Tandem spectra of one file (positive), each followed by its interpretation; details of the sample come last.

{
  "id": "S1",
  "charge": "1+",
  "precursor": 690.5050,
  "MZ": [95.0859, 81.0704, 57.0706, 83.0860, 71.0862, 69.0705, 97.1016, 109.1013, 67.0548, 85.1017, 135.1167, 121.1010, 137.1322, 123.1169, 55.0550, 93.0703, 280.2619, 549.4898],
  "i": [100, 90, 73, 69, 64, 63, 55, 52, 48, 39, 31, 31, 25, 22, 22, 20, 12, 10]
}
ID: Ion formula C37H73NO8P+; adduct and structure open. (p = 1.00). RT = 16.9 min.
Fragment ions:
549.4898 C35H65O4+
137.1322 C10H17+
135.1167 C10H15+
123.1169 C9H15+
121.1010 C9H13+
109.1013 C8H13+
97.1016 C7H13+
95.0859 C7H11+
93.0703 C7H9+
85.1017 C6H13+
83.0860 C6H11+
81.0704 C6H9+
71.0862 C5H11+
69.0705 C5H9+
67.0548 C5H7+
57.0706 C4H9+
55.0550 C4H7+

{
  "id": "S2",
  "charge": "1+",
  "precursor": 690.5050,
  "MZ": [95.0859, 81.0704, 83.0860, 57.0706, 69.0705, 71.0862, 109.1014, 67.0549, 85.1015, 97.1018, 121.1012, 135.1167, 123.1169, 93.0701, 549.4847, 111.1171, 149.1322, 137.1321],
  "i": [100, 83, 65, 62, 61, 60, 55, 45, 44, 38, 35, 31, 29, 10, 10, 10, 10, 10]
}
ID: Ion formula C37H73NO8P+; adduct and structure open. (p = 1.00). RT = 16.9 min.
Fragment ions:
149.1322 C11H17+
137.1321 C10H17+
135.1167 C10H15+
123.1169 C9H15+
121.1012 C9H13+
111.1171 C8H15+
109.1014 C8H13+
97.1018 C7H13+
95.0859 C7H11+
93.0701 C7H9+
85.1015 C6H13+
83.0860 C6H11+
81.0704 C6H9+
71.0862 C5H11+
69.0705 C5H9+
67.0549 C5H7+
57.0706 C4H9+

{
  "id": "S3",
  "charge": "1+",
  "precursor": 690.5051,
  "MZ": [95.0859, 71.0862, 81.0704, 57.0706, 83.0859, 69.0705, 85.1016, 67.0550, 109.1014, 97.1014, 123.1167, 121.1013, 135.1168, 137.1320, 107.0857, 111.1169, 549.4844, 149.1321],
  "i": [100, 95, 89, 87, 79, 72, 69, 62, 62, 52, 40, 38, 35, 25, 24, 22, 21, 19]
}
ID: Lipid PE 32:1 (C37H72NO8P, [M+H]+); chains and positions are not fixed. (p = 0.97). RT = 17.0 min.
Fragment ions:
149.1321 C11H17+
137.1320 C10H17+
135.1168 C10H15+
123.1167 C9H15+
121.1013 C9H13+
111.1169 C8H15+
109.1014 C8H13+
107.0857 C8H11+
97.1014 C7H13+
95.0859 C7H11+
85.1016 C6H13+
83.0859 C6H11+
81.0704 C6H9+
71.0862 C5H11+
69.0705 C5H9+
67.0550 C5H7+
57.0706 C4H9+

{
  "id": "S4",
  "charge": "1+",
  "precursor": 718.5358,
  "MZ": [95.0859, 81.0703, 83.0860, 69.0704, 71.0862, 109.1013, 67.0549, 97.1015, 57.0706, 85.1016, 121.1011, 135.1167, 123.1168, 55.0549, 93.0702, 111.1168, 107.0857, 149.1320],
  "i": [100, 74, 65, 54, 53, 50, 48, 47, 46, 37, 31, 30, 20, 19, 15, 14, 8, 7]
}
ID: Ion formula C39H77NO8P+; adduct and structure open. (p = 0.99). RT = 17.0 min.
Fragment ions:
149.1320 C11H17+
135.1167 C10H15+
123.1168 C9H15+
121.1011 C9H13+
111.1168 C8H15+
109.1013 C8H13+
107.0857 C8H11+
97.1015 C7H13+
95.0859 C7H11+
93.0702 C7H9+
85.1016 C6H13+
83.0860 C6H11+
81.0703 C6H9+
71.0862 C5H11+
69.0704 C5H9+
67.0549 C5H7+
57.0706 C4H9+
55.0549 C4H7+

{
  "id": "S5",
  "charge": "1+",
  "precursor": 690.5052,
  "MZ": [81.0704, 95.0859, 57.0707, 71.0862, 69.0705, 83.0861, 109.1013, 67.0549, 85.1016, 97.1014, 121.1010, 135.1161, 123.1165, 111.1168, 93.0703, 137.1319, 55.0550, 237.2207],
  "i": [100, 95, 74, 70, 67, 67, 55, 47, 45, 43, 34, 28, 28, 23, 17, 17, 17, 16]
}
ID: Ion formula C37H73NO8P+; adduct and structure open. (p = 1.00). RT = 17.0 min.
Fragment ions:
137.1319 C10H17+
123.1165 C9H15+
121.1010 C9H13+
111.1168 C8H15+
109.1013 C8H13+
97.1014 C7H13+
95.0859 C7H11+
93.0703 C7H9+
85.1016 C6H13+
83.0861 C6H11+
81.0704 C6H9+
71.0862 C5H11+
69.0705 C5H9+
67.0549 C5H7+
57.0707 C4H9+
55.0550 C4H7+

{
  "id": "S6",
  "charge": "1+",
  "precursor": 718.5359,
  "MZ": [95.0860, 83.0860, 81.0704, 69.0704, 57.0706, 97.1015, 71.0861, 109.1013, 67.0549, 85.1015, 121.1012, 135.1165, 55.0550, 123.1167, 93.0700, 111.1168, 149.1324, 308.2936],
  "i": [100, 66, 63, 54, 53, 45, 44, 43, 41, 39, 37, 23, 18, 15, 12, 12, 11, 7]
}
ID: Ion formula C39H77NO8P+; adduct and structure open. Likely class: Glycerophospholipids. (p = 1.00). RT = 17.0 min.
Fragment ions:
149.1324 C11H17+
135.1165 C10H15+
123.1167 C9H15+
121.1012 C9H13+
111.1168 C8H15+
109.1013 C8H13+
97.1015 C7H13+
95.0860 C7H11+
93.0700 C7H9+
85.1015 C6H13+
83.0860 C6H11+
81.0704 C6H9+
71.0861 C5H11+
69.0704 C5H9+
67.0549 C5H7+
57.0706 C4H9+
55.0550 C4H7+

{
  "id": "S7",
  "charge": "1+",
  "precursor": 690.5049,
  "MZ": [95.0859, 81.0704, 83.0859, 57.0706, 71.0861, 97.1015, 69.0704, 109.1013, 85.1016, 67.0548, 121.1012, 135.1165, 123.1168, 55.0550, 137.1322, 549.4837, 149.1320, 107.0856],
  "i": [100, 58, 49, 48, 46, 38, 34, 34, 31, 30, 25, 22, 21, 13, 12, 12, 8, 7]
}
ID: Ion formula C37H73NO8P+; adduct and structure open. (p = 1.00). RT = 17.0 min.
Fragment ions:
149.1320 C11H17+
137.1322 C10H17+
135.1165 C10H15+
123.1168 C9H15+
121.1012 C9H13+
109.1013 C8H13+
107.0856 C8H11+
97.1015 C7H13+
95.0859 C7H11+
85.1016 C6H13+
83.0859 C6H11+
81.0704 C6H9+
71.0861 C5H11+
69.0704 C5H9+
67.0548 C5H7+
57.0706 C4H9+
55.0550 C4H7+

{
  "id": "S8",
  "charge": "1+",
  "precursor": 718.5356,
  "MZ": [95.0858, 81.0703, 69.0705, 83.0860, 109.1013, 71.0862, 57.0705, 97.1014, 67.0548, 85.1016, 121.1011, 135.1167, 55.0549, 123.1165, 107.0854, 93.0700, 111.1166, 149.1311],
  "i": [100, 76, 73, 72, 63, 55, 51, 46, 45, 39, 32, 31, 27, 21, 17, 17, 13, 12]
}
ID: Ion formula C39H77NO8P+; adduct and structure open. (p = 1.00). RT = 17.0 min.
Fragment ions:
135.1167 C10H15+
123.1165 C9H15+
121.1011 C9H13+
111.1166 C8H15+
109.1013 C8H13+
107.0854 C8H11+
97.1014 C7H13+
95.0858 C7H11+
93.0700 C7H9+
85.1016 C6H13+
83.0860 C6H11+
81.0703 C6H9+
71.0862 C5H11+
69.0705 C5H9+
67.0548 C5H7+
57.0705 C4H9+
55.0549 C4H7+

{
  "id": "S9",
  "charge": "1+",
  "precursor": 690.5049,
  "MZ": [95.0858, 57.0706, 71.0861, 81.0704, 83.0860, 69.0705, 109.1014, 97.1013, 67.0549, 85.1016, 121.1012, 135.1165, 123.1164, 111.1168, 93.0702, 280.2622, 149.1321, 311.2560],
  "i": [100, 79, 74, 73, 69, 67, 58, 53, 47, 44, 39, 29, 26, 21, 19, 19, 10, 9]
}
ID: Ion formula C37H73NO8P+; adduct and structure open. (p = 1.00). RT = 17.0 min.
Fragment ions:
149.1321 C11H17+
135.1165 C10H15+
123.1164 C9H15+
121.1012 C9H13+
111.1168 C8H15+
109.1014 C8H13+
97.1013 C7H13+
95.0858 C7H11+
93.0702 C7H9+
85.1016 C6H13+
83.0860 C6H11+
81.0704 C6H9+
71.0861 C5H11+
69.0705 C5H9+
67.0549 C5H7+
57.0706 C4H9+

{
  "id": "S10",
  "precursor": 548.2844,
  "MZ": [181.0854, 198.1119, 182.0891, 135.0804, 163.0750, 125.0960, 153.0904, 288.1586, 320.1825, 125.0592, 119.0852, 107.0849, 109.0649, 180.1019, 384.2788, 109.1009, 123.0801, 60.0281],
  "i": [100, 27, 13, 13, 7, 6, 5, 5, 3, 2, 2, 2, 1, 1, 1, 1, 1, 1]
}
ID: Unknown. RT = 17.0 min

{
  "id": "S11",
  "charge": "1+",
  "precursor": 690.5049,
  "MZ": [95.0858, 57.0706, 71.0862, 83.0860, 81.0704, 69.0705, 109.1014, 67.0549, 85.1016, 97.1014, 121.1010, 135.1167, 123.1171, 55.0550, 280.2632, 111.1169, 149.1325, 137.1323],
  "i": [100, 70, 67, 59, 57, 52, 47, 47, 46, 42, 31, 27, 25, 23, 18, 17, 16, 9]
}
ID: Lipid PE 32:1 (C37H72NO8P, [M+H]+); chains and positions are not fixed. (p = 0.97). RT = 17.0 min.
Fragment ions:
280.2632 C18H34NO+
149.1325 C11H17+
137.1323 C10H17+
135.1167 C10H15+
123.1171 C9H15+
121.1010 C9H13+
111.1169 C8H15+
109.1014 C8H13+
97.1014 C7H13+
95.0858 C7H11+
85.1016 C6H13+
83.0860 C6H11+
81.0704 C6H9+
71.0862 C5H11+
69.0705 C5H9+
67.0549 C5H7+
57.0706 C4H9+
55.0550 C4H7+

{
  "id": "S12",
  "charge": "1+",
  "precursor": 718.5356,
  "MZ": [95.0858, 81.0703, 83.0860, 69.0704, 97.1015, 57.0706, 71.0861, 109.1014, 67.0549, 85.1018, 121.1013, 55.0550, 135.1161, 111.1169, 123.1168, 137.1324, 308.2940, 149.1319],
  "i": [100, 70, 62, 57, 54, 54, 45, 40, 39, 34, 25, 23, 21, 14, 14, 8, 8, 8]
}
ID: Ion formula C39H77NO8P+; adduct and structure open. Likely class: Glycerophospholipids. (p = 1.00). RT = 17.0 min.
Fragment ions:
137.1324 C10H17+
123.1168 C9H15+
121.1013 C9H13+
111.1169 C8H15+
109.1014 C8H13+
97.1015 C7H13+
95.0858 C7H11+
85.1018 C6H13+
83.0860 C6H11+
81.0703 C6H9+
71.0861 C5H11+
69.0704 C5H9+
67.0549 C5H7+
57.0706 C4H9+
55.0550 C4H7+

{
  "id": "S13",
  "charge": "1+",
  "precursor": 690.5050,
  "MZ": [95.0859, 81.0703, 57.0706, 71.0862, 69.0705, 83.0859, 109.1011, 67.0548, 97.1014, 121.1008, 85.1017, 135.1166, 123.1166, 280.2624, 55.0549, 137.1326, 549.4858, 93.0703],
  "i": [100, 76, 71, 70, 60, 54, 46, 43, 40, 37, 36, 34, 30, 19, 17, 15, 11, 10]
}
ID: Ion formula C37H73NO8P+; adduct and structure open. Likely class: Glycerophospholipids. (p = 1.00). RT = 17.0 min.
Fragment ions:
137.1326 C10H17+
135.1166 C10H15+
123.1166 C9H15+
121.1008 C9H13+
109.1011 C8H13+
97.1014 C7H13+
95.0859 C7H11+
93.0703 C7H9+
85.1017 C6H13+
83.0859 C6H11+
81.0703 C6H9+
71.0862 C5H11+
69.0705 C5H9+
67.0548 C5H7+
57.0706 C4H9+
55.0549 C4H7+

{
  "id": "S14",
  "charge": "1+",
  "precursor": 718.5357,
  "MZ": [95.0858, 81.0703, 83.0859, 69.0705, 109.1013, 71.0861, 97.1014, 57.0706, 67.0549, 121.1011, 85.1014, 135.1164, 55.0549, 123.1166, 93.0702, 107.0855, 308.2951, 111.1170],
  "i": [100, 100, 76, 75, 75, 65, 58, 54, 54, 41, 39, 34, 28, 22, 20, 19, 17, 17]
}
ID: Lipid PE 34:1 (C39H76NO8P, [M+H]+); chains and positions are not fixed. (p = 0.95). RT = 17.0 min.
Fragment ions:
308.2951 C20H38NO+
135.1164 C10H15+
123.1166 C9H15+
121.1011 C9H13+
111.1170 C8H15+
109.1013 C8H13+
107.0855 C8H11+
97.1014 C7H13+
95.0858 C7H11+
93.0702 C7H9+
85.1014 C6H13+
83.0859 C6H11+
81.0703 C6H9+
71.0861 C5H11+
69.0705 C5H9+
67.0549 C5H7+
57.0706 C4H9+
55.0549 C4H7+

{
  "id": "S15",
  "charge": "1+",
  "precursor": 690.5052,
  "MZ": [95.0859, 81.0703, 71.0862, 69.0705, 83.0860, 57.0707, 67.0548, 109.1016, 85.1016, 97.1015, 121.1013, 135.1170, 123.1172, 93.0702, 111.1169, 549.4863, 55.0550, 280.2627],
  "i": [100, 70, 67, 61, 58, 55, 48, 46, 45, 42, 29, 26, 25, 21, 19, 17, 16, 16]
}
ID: Ion formula C37H73NO8P+; adduct and structure open. Likely class: Glycerophospholipids. (p = 1.00). RT = 17.1 min.
Fragment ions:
135.1170 C10H15+
123.1172 C9H15+
121.1013 C9H13+
111.1169 C8H15+
109.1016 C8H13+
97.1015 C7H13+
95.0859 C7H11+
93.0702 C7H9+
85.1016 C6H13+
83.0860 C6H11+
81.0703 C6H9+
71.0862 C5H11+
69.0705 C5H9+
67.0548 C5H7+
57.0707 C4H9+
55.0550 C4H7+

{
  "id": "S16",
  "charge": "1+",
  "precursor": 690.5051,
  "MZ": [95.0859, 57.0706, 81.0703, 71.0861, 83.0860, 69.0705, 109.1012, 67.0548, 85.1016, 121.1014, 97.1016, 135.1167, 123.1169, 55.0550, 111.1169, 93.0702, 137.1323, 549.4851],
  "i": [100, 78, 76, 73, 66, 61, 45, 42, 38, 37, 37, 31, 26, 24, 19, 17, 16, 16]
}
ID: Ion formula C37H73NO8P+; adduct and structure open. (p = 1.00). RT = 17.1 min.
Fragment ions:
137.1323 C10H17+
135.1167 C10H15+
123.1169 C9H15+
121.1014 C9H13+
111.1169 C8H15+
109.1012 C8H13+
97.1016 C7H13+
95.0859 C7H11+
93.0702 C7H9+
85.1016 C6H13+
83.0860 C6H11+
81.0703 C6H9+
71.0861 C5H11+
69.0705 C5H9+
67.0548 C5H7+
57.0706 C4H9+
55.0550 C4H7+

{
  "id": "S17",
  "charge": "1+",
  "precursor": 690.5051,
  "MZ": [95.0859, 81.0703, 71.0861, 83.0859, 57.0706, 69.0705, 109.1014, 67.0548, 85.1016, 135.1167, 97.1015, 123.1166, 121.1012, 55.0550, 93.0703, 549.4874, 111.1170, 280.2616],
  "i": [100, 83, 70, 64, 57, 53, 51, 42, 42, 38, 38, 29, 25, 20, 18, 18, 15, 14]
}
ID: Ion formula C37H73NO8P+; adduct and structure open. Likely class: Glycerophospholipids. (p = 1.00). RT = 17.1 min.
Fragment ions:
549.4874 C35H65O4+
135.1167 C10H15+
123.1166 C9H15+
121.1012 C9H13+
111.1170 C8H15+
109.1014 C8H13+
97.1015 C7H13+
95.0859 C7H11+
93.0703 C7H9+
85.1016 C6H13+
83.0859 C6H11+
81.0703 C6H9+
71.0861 C5H11+
69.0705 C5H9+
67.0548 C5H7+
57.0706 C4H9+
55.0550 C4H7+

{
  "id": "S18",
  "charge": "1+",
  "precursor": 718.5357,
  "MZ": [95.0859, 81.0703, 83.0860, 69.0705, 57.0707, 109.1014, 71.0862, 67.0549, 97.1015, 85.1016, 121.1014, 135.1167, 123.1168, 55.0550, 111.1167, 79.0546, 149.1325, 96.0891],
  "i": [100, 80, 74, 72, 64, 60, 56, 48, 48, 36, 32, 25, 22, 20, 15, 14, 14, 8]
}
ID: Ion formula C39H77NO8P+; adduct and structure open. (p = 0.99). RT = 17.1 min.
Fragment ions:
149.1325 C11H17+
135.1167 C10H15+
123.1168 C9H15+
121.1014 C9H13+
111.1167 C8H15+
109.1014 C8H13+
97.1015 C7H13+
95.0859 C7H11+
85.1016 C6H13+
83.0860 C6H11+
81.0703 C6H9+
79.0546 C6H7+
71.0862 C5H11+
69.0705 C5H9+
67.0549 C5H7+
57.0707 C4H9+
55.0550 C4H7+

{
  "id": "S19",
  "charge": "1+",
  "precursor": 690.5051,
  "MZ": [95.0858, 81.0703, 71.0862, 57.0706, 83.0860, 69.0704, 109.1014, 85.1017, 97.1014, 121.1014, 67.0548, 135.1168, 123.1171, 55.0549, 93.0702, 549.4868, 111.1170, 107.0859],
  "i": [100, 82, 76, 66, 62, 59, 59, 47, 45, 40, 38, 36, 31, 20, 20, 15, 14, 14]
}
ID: Ion formula C37H73NO8P+; adduct and structure open. (p = 1.00). RT = 17.1 min.
Fragment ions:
549.4868 C35H65O4+
135.1168 C10H15+
123.1171 C9H15+
121.1014 C9H13+
111.1170 C8H15+
109.1014 C8H13+
107.0859 C8H11+
97.1014 C7H13+
95.0858 C7H11+
93.0702 C7H9+
85.1017 C6H13+
83.0860 C6H11+
81.0703 C6H9+
71.0862 C5H11+
69.0704 C5H9+
67.0548 C5H7+
57.0706 C4H9+
55.0549 C4H7+

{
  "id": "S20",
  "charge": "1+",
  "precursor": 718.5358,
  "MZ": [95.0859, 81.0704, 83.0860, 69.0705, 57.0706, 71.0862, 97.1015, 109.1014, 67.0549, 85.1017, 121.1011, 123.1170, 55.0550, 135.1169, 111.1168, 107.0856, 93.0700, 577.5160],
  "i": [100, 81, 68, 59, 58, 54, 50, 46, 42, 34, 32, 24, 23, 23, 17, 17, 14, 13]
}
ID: Ion formula C39H77NO8P+; adduct and structure open. Likely class: Glycerophospholipids. (p = 1.00). RT = 17.1 min.
Fragment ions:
135.1169 C10H15+
123.1170 C9H15+
121.1011 C9H13+
111.1168 C8H15+
109.1014 C8H13+
107.0856 C8H11+
97.1015 C7H13+
95.0859 C7H11+
93.0700 C7H9+
85.1017 C6H13+
83.0860 C6H11+
81.0704 C6H9+
71.0862 C5H11+
69.0705 C5H9+
67.0549 C5H7+
57.0706 C4H9+
55.0550 C4H7+

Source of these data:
Mass spectrometer: Q Exactive
Preparation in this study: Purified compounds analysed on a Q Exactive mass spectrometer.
Method: Q Exactive
Run type: standard
Data set: Theonella swinhoei standards
MassIVE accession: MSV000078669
